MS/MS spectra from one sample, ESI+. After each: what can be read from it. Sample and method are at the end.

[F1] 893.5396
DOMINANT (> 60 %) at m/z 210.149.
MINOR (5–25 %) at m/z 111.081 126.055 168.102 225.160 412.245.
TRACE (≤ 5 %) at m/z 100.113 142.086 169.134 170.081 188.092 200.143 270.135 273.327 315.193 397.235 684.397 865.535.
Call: Likely formula C48H72N6O10 ([M+H]+, ion C48H73N6O10+). Likely class: Peptidomimetics. (p = 0.97). tR 6.6 min.
Candidates for C48H72N6O10 [M+H]+, with the chance of each: Homodolastatin 16, CCC(C)C1C(=O)N2CCCC2C(=O)NC(C(C)Cc2ccccc2)C(=O)N2CCCC2C(=O)NC(C(C)C)C(C)C(=O)OC(C)C(=O)N2CCCC2C(=O)OC(C(C)C)C(=O)N1C: 0.45; CCC(C)C1C(=O)N2CCCC2C(=O)NC(C(C)Cc2ccccc2)C(=O)C2CCC(N2)C(=O)NC(C(C)C)C(C)C(=O)OC(C)C(=O)N2CCCC2C(=O)OC(C(C)C)C(=O)N1C: 0.10; other: 0.45
Annotated peaks: 111.081: C7H11O+; 126.055: C6H8NO2+; 168.102: C9H14NO2+; 210.149: C12H20NO2+; 225.160: C12H21N2O2+; 412.245: C20H34N3O6+; 684.397: C36H54N5O8+

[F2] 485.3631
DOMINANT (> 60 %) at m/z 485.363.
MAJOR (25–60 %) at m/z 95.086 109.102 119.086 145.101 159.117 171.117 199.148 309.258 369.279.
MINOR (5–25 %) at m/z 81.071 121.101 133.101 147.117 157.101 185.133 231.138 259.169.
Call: Ion formula C31H49O4+; adduct and structure open. (p = 1.00). tR 8.9 min.
Annotated peaks: 81.071: C6H9+; 95.086: C7H11+; 109.102: C8H13+; 119.086: C9H11+; 121.101: C9H13+; 133.101: C10H13+; 145.101: C11H13+; 147.117: C11H15+; 157.101: C12H13+; 159.117: C12H15+; 171.117: C13H15+; 185.133: C14H17+; 199.148: C15H19+; 231.138: C15H19O2+; 259.169: C17H23O2+; 309.258: C23H33+ (loss of C8H16O4); 369.279: C25H37O2+ (loss of C6H12O2); 485.363: C31H49O4+ precursor

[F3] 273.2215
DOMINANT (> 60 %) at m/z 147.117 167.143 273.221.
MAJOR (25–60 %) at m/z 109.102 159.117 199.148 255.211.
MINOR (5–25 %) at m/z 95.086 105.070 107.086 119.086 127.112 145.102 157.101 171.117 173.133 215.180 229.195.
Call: Ion formula C19H29O+; adduct and structure open. (p = 1.00). tR 7.2 min.
Annotated peaks: 95.086: C7H11+ (loss of C12H18O); 105.070: C8H9+ (loss of C11H20O); 107.086: C8H11+ (loss of C11H18O); 109.102: C8H13+ (loss of C11H16O); 119.086: C9H11+ (loss of C10H18O); 127.112: C8H15O+ (loss of C11H14); 145.102: C11H13+ (loss of C8H16O); 147.117: C11H15+ (loss of C8H14O); 157.101: C12H13+ (loss of C7H16O); 159.117: C12H15+ (loss of C7H14O); 167.143: C11H19O+ (loss of C8H10); 171.117: C13H15+ (loss of C6H14O); 173.133: C13H17+ (loss of C6H12O); 199.148: C15H19+ (loss of C4H10O); 215.180: C16H23+ (loss of C3H6O); 229.195: C17H25+ (loss of C2H4O); 255.211: C19H27+ (loss of H2O); 273.221: C19H29O+ precursor

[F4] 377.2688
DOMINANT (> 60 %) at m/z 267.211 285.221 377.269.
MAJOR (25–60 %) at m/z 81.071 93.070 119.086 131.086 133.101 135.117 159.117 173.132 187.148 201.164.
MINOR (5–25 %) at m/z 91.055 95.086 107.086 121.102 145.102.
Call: Ion formula C23H37O4+; adduct and structure open. (p = 1.00). tR 7.0 min.
Annotated peaks: 81.071: C6H9+; 91.055: C7H7+; 93.070: C7H9+; 95.086: C7H11+; 107.086: C8H11+; 119.086: C9H11+; 121.102: C9H13+; 131.086: C10H11+; 133.101: C10H13+; 135.117: C10H15+; 145.102: C11H13+; 159.117: C12H15+; 173.132: C13H17+; 187.148: C14H19+ (loss of C9H18O4); 201.164: C15H21+ (loss of C8H16O4); 267.211: C20H27+ (loss of C3H10O4); 285.221: C20H29O+ (loss of C3H8O3); 377.269: C23H37O4+ precursor

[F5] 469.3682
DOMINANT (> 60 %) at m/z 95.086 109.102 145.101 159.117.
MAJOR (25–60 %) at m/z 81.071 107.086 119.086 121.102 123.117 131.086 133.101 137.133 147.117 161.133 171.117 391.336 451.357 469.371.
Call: Likely formula C31H48O3 ([M+H]+, ion C31H49O3+). (p = 0.82). tR 8.1 min.
Annotated peaks: 81.071: C6H9+; 95.086: C7H11+; 107.086: C8H11+; 109.102: C8H13+; 119.086: C9H11+; 121.102: C9H13+; 123.117: C9H15+; 131.086: C10H11+; 133.101: C10H13+; 137.133: C10H17+; 145.101: C11H13+; 147.117: C11H15+; 159.117: C12H15+; 161.133: C12H17+; 171.117: C13H15+; 391.336: C29H43+ (loss of C2H6O3); 451.357: C31H47O2+ (loss of H2O); 469.371: C31H49O3+ precursor

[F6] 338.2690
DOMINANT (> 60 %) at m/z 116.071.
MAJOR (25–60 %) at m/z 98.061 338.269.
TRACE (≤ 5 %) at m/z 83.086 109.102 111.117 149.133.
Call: Likely formula C20H35NO3 ([M+H]+, ion C20H36NO3+). (p = 0.74). tR 7.0 min.
Candidates for C20H35NO3 [M+H]+, with the chance of each: Laingolide A, CC1CCCCC(C)C(=O)N(C)C=CCC(=O)OC(C(C)(C)C)C1: 0.21; other: 0.79
Annotated peaks: 98.061: C5H8NO+; 116.071: C5H10NO2+; 338.269: C20H36NO3+ precursor

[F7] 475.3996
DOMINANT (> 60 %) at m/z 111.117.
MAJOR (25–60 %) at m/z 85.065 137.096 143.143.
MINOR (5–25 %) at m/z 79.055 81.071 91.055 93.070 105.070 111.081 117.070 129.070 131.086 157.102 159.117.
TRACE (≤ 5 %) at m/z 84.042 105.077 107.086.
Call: C27H55O6+ fits the precursor and fragments; [M+H]+ of C27H54O6. Structure not assigned. tR 8.9 min.
Annotated peaks: 79.055: C6H7+; 81.071: C6H9+; 85.065: C5H9O+; 91.055: C7H7+; 93.070: C7H9+; 105.070: C8H9+; 107.086: C8H11+; 111.081: C7H11O+; 111.117: C8H15+; 117.070: C9H9+; 129.070: C10H9+; 131.086: C10H11+; 137.096: C9H13O+; 143.143: C9H19O+; 157.102: C12H13+; 159.117: C12H15+

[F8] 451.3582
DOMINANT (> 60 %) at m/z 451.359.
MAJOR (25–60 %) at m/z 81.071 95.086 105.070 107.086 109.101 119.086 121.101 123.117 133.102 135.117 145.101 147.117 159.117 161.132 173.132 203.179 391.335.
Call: Ion formula C31H47O2+; adduct and structure open. Likely class: Prenol lipids. (p = 1.00) Co-elutes with F5, which gives this ion as a fragment: possibly formed in the source. tR 8.1 min.
Annotated peaks: 81.071: C6H9+; 95.086: C7H11+; 105.070: C8H9+; 107.086: C8H11+; 109.101: C8H13+; 119.086: C9H11+; 121.101: C9H13+; 123.117: C9H15+; 133.102: C10H13+; 135.117: C10H15+; 145.101: C11H13+; 147.117: C11H15+; 159.117: C12H15+; 161.132: C12H17+; 173.132: C13H17+; 203.179: C15H23+; 451.359: C31H47O2+ precursor

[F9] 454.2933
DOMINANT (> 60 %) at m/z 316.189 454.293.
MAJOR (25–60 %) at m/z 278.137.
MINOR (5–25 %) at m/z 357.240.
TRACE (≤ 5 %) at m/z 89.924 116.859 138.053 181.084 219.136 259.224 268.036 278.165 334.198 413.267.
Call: Ion formula C26H41NNaO4+; adduct and structure open. This ion alone may not settle the call. (p = 0.97). tR 7.4 min.
Annotated peaks: 138.053: C5H9NNaO2+; 181.084: C8H14NaO3+; 278.137: C13H21NNaO4+ (loss of C13H20); 316.189: C17H27NNaO3+ (loss of C9H14O); 357.240: C21H34NaO3+ (loss of C5H7NO); 454.293: C26H41NNaO4+ precursor

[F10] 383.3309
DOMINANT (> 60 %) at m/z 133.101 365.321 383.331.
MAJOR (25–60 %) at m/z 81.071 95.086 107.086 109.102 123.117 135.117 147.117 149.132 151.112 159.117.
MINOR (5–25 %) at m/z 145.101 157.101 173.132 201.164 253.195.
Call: Ion formula C27H43O+; adduct and structure open. Likely class: Steroids and steroid derivatives. (p = 1.00). tR 8.0 min.
Annotated peaks: 81.071: C6H9+; 95.086: C7H11+; 107.086: C8H11+; 109.102: C8H13+; 123.117: C9H15+; 133.101: C10H13+; 135.117: C10H15+; 145.101: C11H13+; 147.117: C11H15+; 149.132: C11H17+; 151.112: C10H15O+; 157.101: C12H13+; 159.117: C12H15+; 173.132: C13H17+; 201.164: C15H21+ (loss of C12H22O); 253.195: C19H25+ (loss of C8H18O); 365.321: C27H41+ (loss of H2O); 383.331: C27H43O+ precursor

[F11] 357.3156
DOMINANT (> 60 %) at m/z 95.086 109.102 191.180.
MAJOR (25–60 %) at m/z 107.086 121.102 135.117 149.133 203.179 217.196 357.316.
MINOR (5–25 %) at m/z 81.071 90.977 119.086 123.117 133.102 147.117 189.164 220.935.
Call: Ion formula C25H41O+; adduct and structure open. (p = 0.99). tR 7.2 min.
Annotated peaks: 81.071: C6H9+; 95.086: C7H11+; 107.086: C8H11+; 109.102: C8H13+; 119.086: C9H11+; 121.102: C9H13+; 123.117: C9H15+; 133.102: C10H13+; 135.117: C10H15+; 147.117: C11H15+; 149.133: C11H17+; 189.164: C14H21+ (loss of C11H20O); 191.180: C14H23+ (loss of C11H18O); 203.179: C15H23+ (loss of C10H18O); 217.196: C16H25+ (loss of C9H16O); 357.316: C25H41O+ precursor

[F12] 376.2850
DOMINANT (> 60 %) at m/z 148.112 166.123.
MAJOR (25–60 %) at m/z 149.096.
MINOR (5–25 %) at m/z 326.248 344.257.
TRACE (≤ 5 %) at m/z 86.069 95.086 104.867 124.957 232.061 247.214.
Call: Ion formula C23H38NO3+; adduct and structure open. (p = 0.99). tR 6.7 min.
Annotated peaks: 148.112: C10H14N+; 149.096: C10H13O+; 166.123: C10H16NO+; 326.248: C22H32NO+ (loss of CH6O2)

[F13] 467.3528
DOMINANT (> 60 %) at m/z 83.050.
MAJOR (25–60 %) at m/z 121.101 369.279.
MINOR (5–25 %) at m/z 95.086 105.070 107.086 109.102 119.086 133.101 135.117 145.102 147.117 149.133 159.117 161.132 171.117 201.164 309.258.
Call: Ion formula C31H47O3+; adduct and structure open. (p = 0.99). tR 8.9 min.
Annotated peaks: 83.050: C5H7O+; 95.086: C7H11+; 105.070: C8H9+; 107.086: C8H11+; 109.102: C8H13+; 119.086: C9H11+; 121.101: C9H13+; 133.101: C10H13+; 135.117: C10H15+; 145.102: C11H13+; 147.117: C11H15+; 149.133: C11H17+; 159.117: C12H15+; 161.132: C12H17+; 171.117: C13H15+; 201.164: C15H21+; 309.258: C23H33+ (loss of C8H14O3); 369.279: C25H37O2+ (loss of C6H10O)

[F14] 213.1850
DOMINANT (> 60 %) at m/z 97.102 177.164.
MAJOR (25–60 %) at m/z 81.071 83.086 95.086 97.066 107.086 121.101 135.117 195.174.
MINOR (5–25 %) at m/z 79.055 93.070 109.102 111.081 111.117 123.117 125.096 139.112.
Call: [M+H]+, C13H24O2, CCCCCCCCC1CCCC(=O)O1, delta-Tridecalactone [level 2] A positional isomer or stereoisomer could give the same spectrum. Class: Organoheterocyclic compounds / Lactones. tR 6.8 min.
Annotated peaks: 81.071: C6H9+ (loss of C7H16O2); 83.086: C6H11+ (loss of C7H14O2); 93.070: C7H9+ (loss of C6H16O2); 95.086: C7H11+ (loss of C6H14O2); 97.102: C7H13+ (loss of C6H12O2); 107.086: C8H11+ (loss of C5H14O2); 109.102: C8H13+ (loss of C5H12O2); 111.117: C8H15+ (loss of C5H10O2); 123.117: C9H15+ (loss of C4H10O2); 125.096: C8H13O+ (loss of C5H12O); 135.117: C10H15+ (loss of C3H10O2); 139.112: C9H15O+ (loss of C4H10O); 177.164: C13H21+ (loss of 2 H2O)

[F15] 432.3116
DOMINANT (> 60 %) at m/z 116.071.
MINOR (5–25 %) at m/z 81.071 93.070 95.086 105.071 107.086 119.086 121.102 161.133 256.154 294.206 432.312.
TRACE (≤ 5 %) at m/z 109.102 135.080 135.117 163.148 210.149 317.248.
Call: Ion formula C26H42NO4+; adduct and structure open. (p = 0.99). tR 7.4 min.
Annotated peaks: 81.071: C6H9+; 93.070: C7H9+; 95.086: C7H11+; 105.071: C8H9+; 107.086: C8H11+; 109.102: C8H13+; 116.071: C5H10NO2+; 119.086: C9H11+; 121.102: C9H13+; 135.080: C9H11O+; 135.117: C10H15+; 161.133: C12H17+; 163.148: C12H19+; 210.149: C12H20NO2+; 256.154: C13H22NO4+ (loss of C13H20); 294.206: C17H28NO3+ (loss of C9H14O); 317.248: C21H33O2+ (loss of C5H9NO2); 432.312: C26H42NO4+ precursor

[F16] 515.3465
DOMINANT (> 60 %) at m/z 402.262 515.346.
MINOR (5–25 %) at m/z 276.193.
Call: Ion formula C28H48N2NaO5+; adduct and structure open. Likely class: Carboxylic acids and derivatives. This ion alone may not settle the call. (p = 0.95). tR 7.4 min.
Annotated peaks: 276.193: C15H27NNaO2+; 402.262: C22H37NNaO4+ (loss of C6H11NO); 515.346: C28H48N2NaO5+ precursor

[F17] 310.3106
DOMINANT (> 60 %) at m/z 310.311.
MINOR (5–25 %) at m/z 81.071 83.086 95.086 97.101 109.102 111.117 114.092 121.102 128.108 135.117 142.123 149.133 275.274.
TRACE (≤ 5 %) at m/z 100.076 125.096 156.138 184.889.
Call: Ion formula C20H40NO+; adduct and structure open. (p = 0.99). tR 9.8 min.
Annotated peaks: 81.071: C6H9+; 83.086: C6H11+; 95.086: C7H11+; 97.101: C7H13+; 100.076: C5H10NO+; 109.102: C8H13+; 111.117: C8H15+ (loss of C12H25NO); 114.092: C6H12NO+ (loss of C14H28); 121.102: C9H13+ (loss of C11H27NO); 125.096: C8H13O+ (loss of C12H27N); 128.108: C7H14NO+ (loss of C13H26); 135.117: C10H15+ (loss of C10H25NO); 142.123: C8H16NO+ (loss of C12H24); 149.133: C11H17+ (loss of C9H23NO); 275.274: C20H35+ (loss of H2O + NH3); 310.311: C20H40NO+ precursor

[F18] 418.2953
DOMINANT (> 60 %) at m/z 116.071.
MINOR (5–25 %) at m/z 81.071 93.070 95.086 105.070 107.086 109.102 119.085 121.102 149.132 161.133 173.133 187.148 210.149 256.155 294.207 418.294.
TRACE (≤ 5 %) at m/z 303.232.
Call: Ion formula C25H40NO4+; adduct and structure open. (p = 0.99). tR 6.9 min.
Annotated peaks: 81.071: C6H9+; 93.070: C7H9+; 95.086: C7H11+; 105.070: C8H9+; 107.086: C8H11+; 109.102: C8H13+; 116.071: C5H10NO2+; 119.085: C9H11+; 121.102: C9H13+; 149.132: C11H17+; 161.133: C12H17+; 173.133: C13H17+; 187.148: C14H19+; 210.149: C12H20NO2+; 256.155: C13H22NO4+ (loss of C12H18); 294.207: C17H28NO3+ (loss of C8H12O); 303.232: C20H31O2+ (loss of C5H9NO2); 418.294: C25H40NO4+ precursor

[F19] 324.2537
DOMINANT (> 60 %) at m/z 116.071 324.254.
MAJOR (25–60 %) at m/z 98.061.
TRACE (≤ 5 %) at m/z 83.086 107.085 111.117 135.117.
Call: Ion formula C19H34NO3+; adduct and structure open. (p = 1.00). tR 6.5 min.
Annotated peaks: 98.061: C5H8NO+; 116.071: C5H10NO2+; 324.254: C19H34NO3+ precursor

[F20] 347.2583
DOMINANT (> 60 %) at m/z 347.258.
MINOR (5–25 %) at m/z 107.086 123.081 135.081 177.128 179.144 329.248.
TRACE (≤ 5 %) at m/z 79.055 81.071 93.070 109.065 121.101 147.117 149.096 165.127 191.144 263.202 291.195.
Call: Ion formula C22H35O3+; adduct and structure open. (p = 0.98). tR 6.5 min.
Candidates for C22H34O3 [M+H]+, with the chance of each: CCCC=Cc1oc(C=CCCCCCCCCC(=O)O)c(C)c1C (in silico): 0.10; other: 0.90
Annotated peaks: 79.055: C6H7+; 81.071: C6H9+; 93.070: C7H9+; 107.086: C8H11+; 109.065: C7H9O+; 121.101: C9H13+; 123.081: C8H11O+; 135.081: C9H11O+; 147.117: C11H15+; 149.096: C10H13O+ (loss of C12H22O2); 165.127: C11H17O+ (loss of C11H18O2); 177.128: C12H17O+ (loss of C10H18O2); 179.144: C12H19O+ (loss of C10H16O2); 191.144: C13H19O+ (loss of C9H16O2); 263.202: C17H27O2+ (loss of C5H8O); 291.195: C18H27O3+ (loss of C4H8); 329.248: C22H33O2+ (loss of H2O); 347.258: C22H35O3+ precursor

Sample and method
Organism or sample type: Stachytarpheta cayennensis
Acquired on: Q Exactive
Extract: methanol-water (4:1)
Method: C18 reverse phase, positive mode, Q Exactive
Material: plant
Latitude and longitude as deposited: 21.64 N, 158.07 W
Dataset: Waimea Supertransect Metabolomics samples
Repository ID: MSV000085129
